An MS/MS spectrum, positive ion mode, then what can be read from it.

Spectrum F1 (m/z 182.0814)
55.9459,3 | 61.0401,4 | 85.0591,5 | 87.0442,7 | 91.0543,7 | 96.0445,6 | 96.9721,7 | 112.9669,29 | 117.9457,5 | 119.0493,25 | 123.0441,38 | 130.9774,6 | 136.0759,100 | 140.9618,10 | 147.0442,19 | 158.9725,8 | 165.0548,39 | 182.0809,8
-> [M+H]+ of C9H11NO3. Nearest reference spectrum Tyrosine, NC(Cc1ccc(O)cc1)C(=O)O; the fit is partial, so an isomer is as likely. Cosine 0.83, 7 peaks. Retention time: 16 s.
Fragment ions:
91.0543 C7H7+ (loss of C2H5NO3)
119.0493 C8H7O+ (loss of CH5NO2)
123.0441 C7H7O2+ (loss of C2H5NO)
136.0759 C8H10NO+ (loss of CH2O2)
147.0442 C9H7O2+ (loss of H2O + NH3)
165.0548 C9H9O3+ (loss of NH3)
182.0809 C9H12NO3+ precursor

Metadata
Species: Homo sapiens
Acquired on: Q Exactive
Run details: material: skin swab
Data set: Pharm vs Control Skin study
